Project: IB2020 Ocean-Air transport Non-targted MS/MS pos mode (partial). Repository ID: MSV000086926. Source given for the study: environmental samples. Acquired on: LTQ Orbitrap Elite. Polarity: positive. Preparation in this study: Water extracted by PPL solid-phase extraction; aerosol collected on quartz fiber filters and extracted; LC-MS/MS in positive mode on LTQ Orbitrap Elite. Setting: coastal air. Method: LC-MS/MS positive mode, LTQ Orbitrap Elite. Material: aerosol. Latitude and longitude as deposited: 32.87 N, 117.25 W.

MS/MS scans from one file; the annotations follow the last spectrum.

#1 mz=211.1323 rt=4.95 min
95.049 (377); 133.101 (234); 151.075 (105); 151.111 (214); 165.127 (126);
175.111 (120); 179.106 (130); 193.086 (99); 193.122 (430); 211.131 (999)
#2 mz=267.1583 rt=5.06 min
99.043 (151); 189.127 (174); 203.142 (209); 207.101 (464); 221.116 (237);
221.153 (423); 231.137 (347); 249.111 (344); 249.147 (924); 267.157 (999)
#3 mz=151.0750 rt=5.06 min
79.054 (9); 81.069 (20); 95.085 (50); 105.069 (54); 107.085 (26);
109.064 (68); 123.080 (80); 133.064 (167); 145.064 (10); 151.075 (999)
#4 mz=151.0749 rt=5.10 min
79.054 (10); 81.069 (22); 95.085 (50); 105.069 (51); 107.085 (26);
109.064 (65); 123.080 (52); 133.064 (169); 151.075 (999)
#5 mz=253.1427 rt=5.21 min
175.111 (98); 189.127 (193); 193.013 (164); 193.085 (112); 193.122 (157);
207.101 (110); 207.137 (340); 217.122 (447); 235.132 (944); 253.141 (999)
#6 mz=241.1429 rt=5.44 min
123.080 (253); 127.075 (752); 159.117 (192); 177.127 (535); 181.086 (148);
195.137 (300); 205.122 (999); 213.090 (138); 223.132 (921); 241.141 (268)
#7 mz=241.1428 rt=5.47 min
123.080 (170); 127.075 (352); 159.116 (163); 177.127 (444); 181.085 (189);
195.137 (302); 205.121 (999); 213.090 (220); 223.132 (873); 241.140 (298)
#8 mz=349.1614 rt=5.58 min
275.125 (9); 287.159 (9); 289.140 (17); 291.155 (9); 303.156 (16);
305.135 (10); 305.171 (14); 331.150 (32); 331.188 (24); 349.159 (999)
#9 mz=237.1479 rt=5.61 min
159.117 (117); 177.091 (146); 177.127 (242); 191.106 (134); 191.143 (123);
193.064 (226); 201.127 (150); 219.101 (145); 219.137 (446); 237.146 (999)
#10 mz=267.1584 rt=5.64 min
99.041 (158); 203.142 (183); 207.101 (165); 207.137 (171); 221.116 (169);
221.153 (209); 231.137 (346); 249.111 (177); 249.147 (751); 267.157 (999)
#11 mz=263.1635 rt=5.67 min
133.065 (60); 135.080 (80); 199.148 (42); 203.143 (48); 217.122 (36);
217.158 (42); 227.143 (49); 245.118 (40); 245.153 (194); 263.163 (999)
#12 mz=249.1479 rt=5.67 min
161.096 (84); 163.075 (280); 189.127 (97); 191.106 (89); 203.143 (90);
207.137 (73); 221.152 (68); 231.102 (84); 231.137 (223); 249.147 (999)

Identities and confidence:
1 (211.1323): Formula C12H18O3 ([M+H]+), rings plus double bonds: 4. No structure assigned.
Peaks: 211.131 precursor; 193.122 C12H17O2+ loss of H2O; 179.106 C11H15O2+ loss of CH4O; 175.111 C12H15O+ loss of 2 H2O; 165.127 C11H17O+ loss of CH2O2; 151.111 C10H15O+ loss of C2H4O2; 151.075 C9H11O2+ loss of C3H8O; 133.101 C10H13+ loss of C2H6O3; 95.049 C6H7O+
2 (267.1583): Ion formula C15H23O4+; adduct and structure open. Estimated probability 1.00.
Peaks: 267.157 precursor; 249.147 C15H21O3+ loss of H2O; 231.137 C15H19O2+ loss of 2 H2O; 221.153 C14H21O2+ loss of CH2O2; 221.116 C13H17O3+ loss of C2H6O; 207.101 C12H15O3+ loss of C3H8O; 203.142 C14H19O+ loss of CH2O2 + H2O; 189.127 C13H17O+ loss of C2H6O3; 99.043 C5H7O2+
3 (151.0750): Ion formula C9H11O2+; adduct and structure open. Estimated probability 1.00.
Peaks: 151.075 precursor; 133.064 C9H9O+ loss of H2O; 123.080 C8H11O+ loss of CO; 109.064 C7H9O+ loss of C2H2O; 107.085 C8H11+ loss of CO2; 105.069 C8H9+ loss of CH2O2; 95.085 C7H11+ loss of C2O2; 81.069 C6H9+ loss of C3H2O2; 79.054 C6H7+ loss of C3H4O2
4 (151.0749): Ion formula C9H11O2+; adduct and structure open. Estimated probability 1.00.
Peaks: 151.075 precursor; 133.064 C9H9O+ loss of H2O; 123.080 C8H11O+ loss of CO; 109.064 C7H9O+ loss of C2H2O; 107.085 C8H11+ loss of CO2; 105.069 C8H9+ loss of CH2O2; 95.085 C7H11+ loss of C2O2; 81.069 C6H9+ loss of C3H2O2; 79.054 C6H7+ loss of C3H4O2
5 (253.1427): Likely formula C14H20O4 ([M+H]+, ion C14H21O4+).
Peaks: 253.141 precursor; 235.132 C14H19O3+ loss of H2O; 217.122 C14H17O2+ loss of 2 H2O; 207.137 C13H19O2+ loss of CH2O2; 207.101 C12H15O3+ loss of C2H6O; 193.122 C12H17O2+ loss of C2H4O2; 193.085 C11H13O3+ loss of C3H8O; 189.127 C13H17O+ loss of CH2O2 + H2O; 175.111 C12H15O+ loss of C2H6O3
6 (241.1429): Likely formula C13H20O4 ([M+H]+, ion C13H21O4+).
Peaks: 241.141 precursor; 223.132 C13H19O3+ loss of H2O; 205.122 C13H17O2+ loss of 2 H2O; 195.137 C12H19O2+ loss of CH2O2; 181.086 C10H13O3+ loss of C3H8O; 177.127 C12H17O+ loss of CH2O2 + H2O; 159.117 C12H15+ loss of CH6O4; 127.075 C7H11O2+; 123.080 C8H11O+
7 (241.1428): Likely formula C13H20O4 ([M+H]+, ion C13H21O4+). Estimated probability 0.80.
Peaks: 241.140 precursor; 223.132 C13H19O3+ loss of H2O; 205.121 C13H17O2+ loss of 2 H2O; 195.137 C12H19O2+ loss of CH2O2; 181.085 C10H13O3+ loss of C3H8O; 177.127 C12H17O+ loss of CH2O2 + H2O; 159.116 C12H15+ loss of CH6O4; 127.075 C7H11O2+; 123.080 C8H11O+
8 (349.1614): Likely formula C17H26O6 ([M+Na]+, ion C17H26NaO6+). Estimated probability 0.92.
Peaks: 349.159 precursor; 331.150 C17H24NaO5+ loss of H2O; 305.171 C16H26NaO4+ loss of CO2; 305.135 C15H22NaO5+ loss of C2H4O; 303.156 C16H24NaO4+ loss of CH2O2; 291.155 C15H24NaO4+ loss of C2H2O2; 289.140 C15H22NaO4+ loss of C2H4O2; 275.125 C14H20NaO4+ loss of C3H6O2
9 (237.1479): Likely formula C14H20O3 ([M+H]+, ion C14H21O3+). Estimated probability 0.94.
Peaks: 237.146 precursor; 219.137 C14H19O2+ loss of H2O; 201.127 C14H17O+ loss of 2 H2O; 191.143 C13H19O+ loss of CH2O2; 191.106 C12H15O2+ loss of C2H6O; 177.127 C12H17O+ loss of C2H4O2; 177.091 C11H13O2+ loss of C3H8O; 159.117 C12H15+ loss of C2H6O3
10 (267.1584): Ion formula C15H23O4+; adduct and structure open. Estimated probability 1.00.
Peaks: 267.157 precursor; 249.147 C15H21O3+ loss of H2O; 231.137 C15H19O2+ loss of 2 H2O; 221.153 C14H21O2+ loss of CH2O2; 221.116 C13H17O3+ loss of C2H6O; 207.137 C13H19O2+ loss of C2H4O2; 207.101 C12H15O3+ loss of C3H8O; 203.142 C14H19O+ loss of CH2O2 + H2O
11 (263.1635): Ion formula C16H23O3+; adduct and structure open.
Peaks: 263.163 precursor; 245.153 C16H21O2+ loss of H2O; 227.143 C16H19O+ loss of 2 H2O; 217.158 C15H21O+ loss of CH2O2; 217.122 C14H17O2+ loss of C2H6O; 203.143 C14H19O+ loss of C2H4O2; 199.148 C15H19+ loss of CH2O2 + H2O; 135.080 C9H11O+; 133.065 C9H9O+
12 (249.1479): Ion formula C15H21O3+; adduct and structure open.
Peaks: 249.147 precursor; 231.137 C15H19O2+ loss of H2O; 221.152 C14H21O2+ loss of CO; 207.137 C13H19O2+ loss of C2H2O; 203.143 C14H19O+ loss of CH2O2; 191.106 C12H15O2+ loss of C3H6O; 189.127 C13H17O+ loss of C2H4O2; 163.075 C10H11O2+ loss of C5H10O; 161.096 C11H13O+ loss of C4H8O2
